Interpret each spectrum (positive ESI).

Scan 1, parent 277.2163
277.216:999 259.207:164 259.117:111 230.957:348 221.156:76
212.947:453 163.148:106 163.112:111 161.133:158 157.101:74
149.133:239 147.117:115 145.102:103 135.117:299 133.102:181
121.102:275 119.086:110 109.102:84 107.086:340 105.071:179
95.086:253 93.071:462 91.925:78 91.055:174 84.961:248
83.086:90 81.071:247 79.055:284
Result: Ion formula C18H29O2+; adduct and structure open. Estimated probability 1.00. Observed at 442 s.
Peak formulas, by exact mass: m/z 277.216 precursor; m/z 259.207 C18H27O+ loss of H2O; m/z 163.148 C12H19+; m/z 163.112 C11H15O+; m/z 161.133 C12H17+; m/z 149.133 C11H17+; m/z 147.117 C11H15+; m/z 145.102 C11H13+; m/z 135.117 C10H15+; m/z 133.102 C10H13+; m/z 121.102 C9H13+; m/z 119.086 C9H11+; m/z 109.102 C8H13+; m/z 107.086 C8H11+; m/z 105.071 C8H9+; m/z 95.086 C7H11+; m/z 93.071 C7H9+; m/z 91.055 C7H7+; m/z 83.086 C6H11+; m/z 81.071 C6H9+; m/z 79.055 C6H7+

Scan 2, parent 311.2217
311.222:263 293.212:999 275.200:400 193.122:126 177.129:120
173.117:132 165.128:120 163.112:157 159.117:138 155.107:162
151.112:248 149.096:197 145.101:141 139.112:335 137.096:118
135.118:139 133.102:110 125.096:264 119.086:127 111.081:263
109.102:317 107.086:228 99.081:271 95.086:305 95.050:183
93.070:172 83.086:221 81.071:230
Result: Ion formula C18H31O4+; adduct and structure open. Estimated probability 1.00. Observed at 436 s.
Peak formulas, by exact mass: m/z 311.222 precursor; m/z 293.212 C18H29O3+ loss of H2O; m/z 275.200 C18H27O2+ loss of 2 H2O; m/z 193.122 C12H17O2+; m/z 177.129 C12H17O+; m/z 173.117 C9H17O3+; m/z 165.128 C11H17O+; m/z 163.112 C11H15O+; m/z 159.117 C12H15+; m/z 155.107 C9H15O2+; m/z 151.112 C10H15O+; m/z 149.096 C10H13O+; m/z 145.101 C11H13+; m/z 139.112 C9H15O+; m/z 137.096 C9H13O+; m/z 135.118 C10H15+; m/z 133.102 C10H13+; m/z 125.096 C8H13O+; m/z 119.086 C9H11+; m/z 111.081 C7H11O+; m/z 109.102 C8H13+; m/z 107.086 C8H11+; m/z 99.081 C6H11O+; m/z 95.086 C7H11+; m/z 95.050 C6H7O+; m/z 93.070 C7H9+; m/z 83.086 C6H11+; m/z 81.071 C6H9+

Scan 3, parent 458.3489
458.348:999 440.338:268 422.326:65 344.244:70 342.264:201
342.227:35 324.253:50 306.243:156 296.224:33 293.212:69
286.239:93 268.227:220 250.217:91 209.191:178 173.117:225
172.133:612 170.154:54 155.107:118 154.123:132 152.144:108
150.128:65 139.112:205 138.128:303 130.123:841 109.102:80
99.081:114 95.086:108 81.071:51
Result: Ion formula C25H48NO6+; adduct and structure open. Estimated probability 0.92. Observed at 439 s.
Peak formulas, by exact mass: m/z 458.348 precursor; m/z 440.338 C25H46NO5+ loss of H2O; m/z 422.326 C25H44NO4+ loss of 2 H2O; m/z 344.244 C18H34NO5+; m/z 342.264 C19H36NO4+; m/z 342.227 C18H32NO5+; m/z 286.239 C16H32NO3+; m/z 268.227 C16H30NO2+; m/z 250.217 C16H28NO+; m/z 209.191 C14H25O+; m/z 173.117 C9H17O3+; m/z 172.133 C9H18NO2+; m/z 170.154 C10H20NO+; m/z 155.107 C9H15O2+; m/z 154.123 C9H16NO+; m/z 152.144 C10H18N+; m/z 150.128 C10H16N+; m/z 139.112 C9H15O+; m/z 138.128 C9H16N+; m/z 130.123 C7H16NO+; m/z 109.102 C8H13+; m/z 99.081 C6H11O+; m/z 95.086 C7H11+; m/z 81.071 C6H9+

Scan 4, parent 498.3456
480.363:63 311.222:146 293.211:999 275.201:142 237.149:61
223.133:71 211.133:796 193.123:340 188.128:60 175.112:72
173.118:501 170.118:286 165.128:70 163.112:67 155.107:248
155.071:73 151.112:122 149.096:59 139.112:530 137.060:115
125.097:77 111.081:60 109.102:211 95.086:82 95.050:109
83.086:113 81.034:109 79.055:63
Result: Ion formula C27H48NO7+; adduct and structure open. Estimated probability 0.91. Observed at 453 s.
Peak formulas, by exact mass: m/z 311.222 C18H31O4+; m/z 293.211 C18H29O3+; m/z 275.201 C18H27O2+; m/z 237.149 C14H21O3+; m/z 223.133 C13H19O3+; m/z 211.133 C12H19O3+; m/z 193.123 C12H17O2+; m/z 188.128 C9H18NO3+; m/z 175.112 C12H15O+; m/z 173.118 C9H17O3+; m/z 170.118 C9H16NO2+; m/z 165.128 C11H17O+; m/z 163.112 C11H15O+; m/z 155.107 C9H15O2+; m/z 155.071 C8H11O3+; m/z 151.112 C10H15O+; m/z 149.096 C10H13O+; m/z 139.112 C9H15O+; m/z 137.060 C8H9O2+; m/z 125.097 C8H13O+; m/z 111.081 C7H11O+; m/z 109.102 C8H13+; m/z 95.086 C7H11+; m/z 95.050 C6H7O+; m/z 83.086 C6H11+; m/z 81.034 C5H5O+; m/z 79.055 C6H7+

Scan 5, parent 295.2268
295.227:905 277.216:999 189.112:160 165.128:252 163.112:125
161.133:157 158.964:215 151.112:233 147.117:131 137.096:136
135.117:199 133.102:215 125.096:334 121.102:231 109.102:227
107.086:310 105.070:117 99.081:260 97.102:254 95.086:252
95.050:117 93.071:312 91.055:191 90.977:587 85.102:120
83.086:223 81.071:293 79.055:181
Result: Ion formula C18H31O3+; adduct and structure open. Estimated probability 1.00. Observed at 434 s.
Peak formulas, by exact mass: m/z 295.227 precursor; m/z 277.216 C18H29O2+ loss of H2O; m/z 165.128 C11H17O+; m/z 163.112 C11H15O+; m/z 161.133 C12H17+; m/z 151.112 C10H15O+; m/z 147.117 C11H15+; m/z 137.096 C9H13O+; m/z 135.117 C10H15+; m/z 133.102 C10H13+; m/z 125.096 C8H13O+; m/z 121.102 C9H13+; m/z 109.102 C8H13+; m/z 107.086 C8H11+; m/z 105.070 C8H9+; m/z 99.081 C6H11O+; m/z 97.102 C7H13+; m/z 95.086 C7H11+; m/z 95.050 C6H7O+; m/z 93.071 C7H9+; m/z 91.055 C7H7+; m/z 85.102 C6H13+; m/z 83.086 C6H11+; m/z 81.071 C6H9+; m/z 79.055 C6H7+

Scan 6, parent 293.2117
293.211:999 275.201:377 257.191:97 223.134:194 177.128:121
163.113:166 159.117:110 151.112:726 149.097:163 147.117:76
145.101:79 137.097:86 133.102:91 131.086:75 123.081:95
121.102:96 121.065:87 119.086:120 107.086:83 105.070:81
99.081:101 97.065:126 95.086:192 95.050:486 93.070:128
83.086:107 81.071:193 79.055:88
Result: Ion formula C18H29O3+; adduct and structure open. Estimated probability 1.00. Observed at 454 s.
Peak formulas, by exact mass: m/z 293.211 precursor; m/z 275.201 C18H27O2+ loss of H2O; m/z 257.191 C18H25O+ loss of 2 H2O; m/z 223.134 C13H19O3+ loss of C5H10; m/z 177.128 C12H17O+; m/z 163.113 C11H15O+; m/z 159.117 C12H15+; m/z 151.112 C10H15O+; m/z 149.097 C10H13O+; m/z 147.117 C11H15+; m/z 145.101 C11H13+; m/z 137.097 C9H13O+; m/z 133.102 C10H13+; m/z 131.086 C10H11+; m/z 123.081 C8H11O+; m/z 121.102 C9H13+; m/z 121.065 C8H9O+; m/z 119.086 C9H11+; m/z 107.086 C8H11+; m/z 105.070 C8H9+; m/z 99.081 C6H11O+; m/z 97.065 C6H9O+; m/z 95.086 C7H11+; m/z 95.050 C6H7O+; m/z 93.070 C7H9+; m/z 83.086 C6H11+; m/z 81.071 C6H9+; m/z 79.055 C6H7+

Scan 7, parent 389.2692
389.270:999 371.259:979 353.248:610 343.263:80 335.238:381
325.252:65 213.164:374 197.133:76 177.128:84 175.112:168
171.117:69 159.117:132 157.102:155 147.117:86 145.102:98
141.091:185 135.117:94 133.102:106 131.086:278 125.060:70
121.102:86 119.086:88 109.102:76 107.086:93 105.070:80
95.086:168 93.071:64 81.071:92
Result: Ion formula C24H37O4+; adduct and structure open. Class: Steroids and steroid derivatives. Estimated probability 1.00. Observed at 450 s.
Peak formulas, by exact mass: m/z 389.270 precursor; m/z 371.259 C24H35O3+ loss of H2O; m/z 353.248 C24H33O2+ loss of 2 H2O; m/z 335.238 C24H31O+ loss of 3 H2O; m/z 213.164 C16H21+; m/z 197.133 C15H17+; m/z 177.128 C12H17O+; m/z 175.112 C12H15O+; m/z 171.117 C13H15+; m/z 159.117 C12H15+; m/z 157.102 C12H13+; m/z 147.117 C11H15+; m/z 145.102 C11H13+; m/z 141.091 C8H13O2+; m/z 135.117 C10H15+; m/z 133.102 C10H13+; m/z 131.086 C10H11+; m/z 125.060 C7H9O2+; m/z 121.102 C9H13+; m/z 119.086 C9H11+; m/z 109.102 C8H13+; m/z 107.086 C8H11+; m/z 105.070 C8H9+; m/z 95.086 C7H11+; m/z 93.071 C7H9+; m/z 81.071 C6H9+

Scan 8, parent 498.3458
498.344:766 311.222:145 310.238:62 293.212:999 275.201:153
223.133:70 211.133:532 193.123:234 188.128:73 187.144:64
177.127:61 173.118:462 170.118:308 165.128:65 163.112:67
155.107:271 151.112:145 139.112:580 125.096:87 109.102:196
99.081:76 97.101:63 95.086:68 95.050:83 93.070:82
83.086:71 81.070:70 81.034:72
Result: Ion formula C27H48NO7+; adduct and structure open. Estimated probability 0.91. Observed at 448 s.
Peak formulas, by exact mass: m/z 498.344 precursor; m/z 311.222 C18H31O4+; m/z 310.238 C18H32NO3+; m/z 293.212 C18H29O3+; m/z 275.201 C18H27O2+; m/z 223.133 C13H19O3+; m/z 211.133 C12H19O3+; m/z 193.123 C12H17O2+; m/z 188.128 C9H18NO3+; m/z 177.127 C12H17O+; m/z 173.118 C9H17O3+; m/z 170.118 C9H16NO2+; m/z 165.128 C11H17O+; m/z 163.112 C11H15O+; m/z 155.107 C9H15O2+; m/z 151.112 C10H15O+; m/z 139.112 C9H15O+; m/z 125.096 C8H13O+; m/z 109.102 C8H13+; m/z 99.081 C6H11O+; m/z 97.101 C7H13+; m/z 95.086 C7H11+; m/z 95.050 C6H7O+; m/z 93.070 C7H9+; m/z 83.086 C6H11+; m/z 81.070 C6H9+; m/z 81.034 C5H5O+

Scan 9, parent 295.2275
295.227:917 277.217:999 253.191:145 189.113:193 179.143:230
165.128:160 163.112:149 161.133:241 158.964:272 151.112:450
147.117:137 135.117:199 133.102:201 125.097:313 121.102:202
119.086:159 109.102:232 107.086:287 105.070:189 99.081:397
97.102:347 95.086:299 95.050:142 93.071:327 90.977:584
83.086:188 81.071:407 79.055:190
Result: Ion formula C18H31O3+; adduct and structure open. Estimated probability 1.00. Observed at 449 s.
Peak formulas, by exact mass: m/z 295.227 precursor; m/z 277.217 C18H29O2+ loss of H2O; m/z 179.143 C12H19O+; m/z 165.128 C11H17O+; m/z 163.112 C11H15O+; m/z 161.133 C12H17+; m/z 151.112 C10H15O+; m/z 147.117 C11H15+; m/z 135.117 C10H15+; m/z 133.102 C10H13+; m/z 125.097 C8H13O+; m/z 121.102 C9H13+; m/z 119.086 C9H11+; m/z 109.102 C8H13+; m/z 107.086 C8H11+; m/z 105.070 C8H9+; m/z 99.081 C6H11O+; m/z 97.102 C7H13+; m/z 95.086 C7H11+; m/z 95.050 C6H7O+; m/z 93.071 C7H9+; m/z 83.086 C6H11+; m/z 81.071 C6H9+; m/z 79.055 C6H7+

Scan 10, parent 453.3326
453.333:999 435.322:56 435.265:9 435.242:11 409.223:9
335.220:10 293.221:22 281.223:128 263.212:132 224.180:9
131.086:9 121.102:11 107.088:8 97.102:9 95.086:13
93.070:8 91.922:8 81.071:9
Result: Ion C25H45N2O5+; neutral C25H44N2O5, RDBE 5; structure open. Observed at 435 s.
Peak formulas, by exact mass: m/z 453.333 precursor; m/z 435.322 C25H43N2O4+ loss of H2O; m/z 281.223 C16H29N2O2+; m/z 263.212 C16H27N2O+; m/z 131.086 C10H11+; m/z 121.102 C9H13+; m/z 97.102 C7H13+; m/z 95.086 C7H11+; m/z 93.070 C7H9+; m/z 81.071 C6H9+

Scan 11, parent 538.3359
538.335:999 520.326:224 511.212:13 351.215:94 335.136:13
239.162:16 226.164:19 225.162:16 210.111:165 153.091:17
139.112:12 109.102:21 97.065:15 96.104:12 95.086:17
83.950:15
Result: Formula only (level 4): C27H49NO8, [M+Na]+. Observed at 447 s.
Peak formulas, by exact mass: m/z 538.335 precursor; m/z 520.326 C27H47NNaO7+ loss of H2O; m/z 351.215 C18H32NaO5+; m/z 239.162 C12H24NaO3+; m/z 210.111 C9H17NNaO3+; m/z 153.091 C9H13O2+; m/z 139.112 C9H15O+; m/z 109.102 C8H13+; m/z 97.065 C6H9O+; m/z 95.086 C7H11+

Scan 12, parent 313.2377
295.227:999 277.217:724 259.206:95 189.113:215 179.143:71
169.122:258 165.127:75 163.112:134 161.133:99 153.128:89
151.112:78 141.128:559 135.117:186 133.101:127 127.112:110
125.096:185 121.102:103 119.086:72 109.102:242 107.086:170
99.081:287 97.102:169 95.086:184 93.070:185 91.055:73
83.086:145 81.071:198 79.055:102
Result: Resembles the [M+H]+ spectrum of FA 18:2;O (m/z 297.2424); the precursor differs by +O. That gives C18H32O4 ([M+H]+). Treat the relationship as a lead only. Observed at 441 s.
Peak formulas, by exact mass: m/z 295.227 C18H31O3+ loss of H2O; m/z 277.217 C18H29O2+ loss of 2 H2O; m/z 259.206 C18H27O+ loss of 3 H2O; m/z 179.143 C12H19O+; m/z 169.122 C10H17O2+; m/z 165.127 C11H17O+; m/z 163.112 C11H15O+; m/z 161.133 C12H17+; m/z 153.128 C10H17O+; m/z 151.112 C10H15O+; m/z 135.117 C10H15+; m/z 133.101 C10H13+; m/z 127.112 C8H15O+; m/z 125.096 C8H13O+; m/z 121.102 C9H13+; m/z 119.086 C9H11+; m/z 109.102 C8H13+; m/z 107.086 C8H11+; m/z 99.081 C6H11O+; m/z 97.102 C7H13+; m/z 95.086 C7H11+; m/z 93.070 C7H9+; m/z 83.086 C6H11+; m/z 81.071 C6H9+; m/z 79.055 C6H7+

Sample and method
Species: Mus musculus
Instrument: Q Exactive
Study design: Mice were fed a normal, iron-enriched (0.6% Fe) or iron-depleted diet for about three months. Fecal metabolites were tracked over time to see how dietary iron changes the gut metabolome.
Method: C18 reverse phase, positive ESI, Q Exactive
Treatment: iron-enriched diet (0.6% Fe)
Time: day 75
Extract: methanol-water (4:1)
Material: feces
Health: healthy
Data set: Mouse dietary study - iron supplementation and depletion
Tags: Dietary study, iron, metals
